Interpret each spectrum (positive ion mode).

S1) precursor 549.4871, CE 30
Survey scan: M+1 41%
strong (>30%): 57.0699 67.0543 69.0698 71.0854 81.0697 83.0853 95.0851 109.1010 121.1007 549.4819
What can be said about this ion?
No confident match or formula. tR 22.6 min.

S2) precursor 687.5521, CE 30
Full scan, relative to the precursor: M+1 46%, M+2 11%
strong (>30%): 687.5518 [C41H76NaO6+ (precursor)]
medium (5-30%): 57.0698 [C4H9+] 71.0854 [C5H11+] 92.0114 95.0851 [C7H11+] 383.3138 [C23H43O4+] 405.2963 [C23H42NaO4+] 409.3292 431.3109 [C25H44NaO4+] 577.5081
Annotation?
C41H76NaO6+; most likely C41H76O6 as [M+Na]+. No structure assigned. (p = 0.97). tR 22.5 min.

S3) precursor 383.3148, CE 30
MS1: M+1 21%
strong (>30%): 57.0698 [C4H9+] 71.0490 [C4H7O+] 71.0853 [C5H11+] 92.0109 95.0854 [C7H11+] 383.3156 [C23H43O4+ (precursor)]
medium (5-30%): 69.0697 [C5H9+] 81.0694 [C6H9+] 109.1007 [C8H13+] 239.2350
Annotation?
The ion is C23H43O4+. Likely class: Glycerolipids. Possibly formed in the source. (p = 1.00). tR 22.5 min.

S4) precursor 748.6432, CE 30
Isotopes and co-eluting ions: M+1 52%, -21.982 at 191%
strong (>30%): 69.0697 [C5H9+] 81.0697 [C6H9+] 83.0854 [C6H11+] 92.0100 95.0851 [C7H11+] 109.1011 [C8H13+] 121.1010 [C9H13+] 135.1167 [C10H15+] 477.3910 505.4250 [C32H57O4+]
What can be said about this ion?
C46H86NO6+; most likely C46H82O6 as [M+NH4]+. No structure assigned. (p = 0.98). tR 22.6 min.

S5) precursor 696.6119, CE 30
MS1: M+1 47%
strong (>30%): 57.0699 [C4H9+] 71.0854 [C5H11+] 81.0697 [C6H9+] 95.0851 [C7H11+] 109.1010 [C8H13+] 127.1111 [C8H15O+] 425.3599 437.3626 [C27H49O4+] 451.3752 535.4703 [C34H63O4+ loss of C8H19NO2]
What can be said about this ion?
triacylglycerol; TG 39:1; C42H78O6; [M+NH4]+. tR 22.6 min.

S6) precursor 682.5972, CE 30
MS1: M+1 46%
strong (>30%): 57.0699 [C4H9+] 71.0854 [C5H11+] 81.0697 [C6H9+] 83.0854 [C6H11+] 95.0851 [C7H11+] 99.0801 [C6H11O+] 383.3136 [C23H43O4+] 409.3289 [C25H45O4+] 411.3466 [C25H47O4+] 549.4834
Identity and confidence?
Lipid: TG 38:1 (C41H76O6, [M+NH4]+). tR 22.5 min.

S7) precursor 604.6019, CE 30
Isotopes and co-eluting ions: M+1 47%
strong (>30%): 98.9835 264.2675 [C18H34N+]
medium (5-30%): 92.0085 120.9656 236.2356 250.2522 [C17H32N+] 267.8399 311.3479
Best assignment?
Lipid: Cer 18:1;O2/22:0 (C40H79NO3, [M+H-H2O]+). tR 22.5 min.

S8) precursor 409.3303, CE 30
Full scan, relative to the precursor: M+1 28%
strong (>30%): 69.0697 [C5H9+] 71.0490 [C4H7O+] 81.0697 [C6H9+] 83.0853 [C6H11+] 95.0851 [C7H11+] 109.1008 [C8H13+] 409.3283 [C25H45O4+ (precursor)]
medium (5-30%): 55.0544 [C4H7+] 121.1003 [C9H13+] 135.1162 [C10H15+]
Best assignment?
The ion is C25H45O4+. Possibly formed in the source. (p = 0.98). tR 22.5 min.

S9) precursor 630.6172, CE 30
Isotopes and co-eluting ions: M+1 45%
strong (>30%): 262.2518 [C18H32N+]
medium (5-30%): 250.2525 [C17H32N+] 280.2626 [C18H34NO+]
weak (<5%): 88.8920 92.0081 93.9799 214.9294 242.2673 355.8718
What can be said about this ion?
The ion is C42H80NO2+. (p = 1.00). tR 22.5 min.

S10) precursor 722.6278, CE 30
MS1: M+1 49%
strong (>30%): 451.3763 [C28H51O4+]
medium (5-30%): 57.0699 [C4H9+] 69.0697 [C5H9+] 71.0854 [C5H11+] 81.0697 [C6H9+] 83.0851 [C6H11+] 95.0850 [C7H11+] 121.1007 [C9H13+] 141.1266 [C9H17O+] 547.4719 [C35H63O4+ loss of C9H21NO2]
Best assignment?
Level 3: TG 41:2 | C44H80O6 | [M+NH4]+. tR 22.6 min.

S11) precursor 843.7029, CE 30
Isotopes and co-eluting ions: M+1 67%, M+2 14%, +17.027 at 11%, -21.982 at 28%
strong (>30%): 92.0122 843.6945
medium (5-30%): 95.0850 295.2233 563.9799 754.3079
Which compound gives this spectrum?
No confident match or formula. tR 22.6 min.

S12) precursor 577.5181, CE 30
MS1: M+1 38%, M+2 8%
strong (>30%): 57.0698 [C4H9+] 69.0699 [C5H9+] 71.0854 [C5H11+] 81.0697 [C6H9+] 83.0851 [C6H11+] 92.0097 95.0850 [C7H11+] 97.1008 [C7H13+] 109.1008 [C8H13+] 577.5182 [C37H69O4+ (precursor)]
Which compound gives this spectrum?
The ion is C37H69O4+. (p = 1.00). tR 22.6 min.

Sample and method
Source: Mus musculus
Mass spectrometer: Thermo Q Exactive Orbitrap
Preparation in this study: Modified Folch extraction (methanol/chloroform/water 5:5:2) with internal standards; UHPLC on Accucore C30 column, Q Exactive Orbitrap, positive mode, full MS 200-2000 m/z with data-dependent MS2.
Sample metadata: dose: 100 uM; genotype: wild type; strain: 3T3-L1; treatment: even-chain fatty acid mix (FA 16:0, FA 16:1(9Z)); material: differentiated adipocytes (cultured cells); time: 96 h
Data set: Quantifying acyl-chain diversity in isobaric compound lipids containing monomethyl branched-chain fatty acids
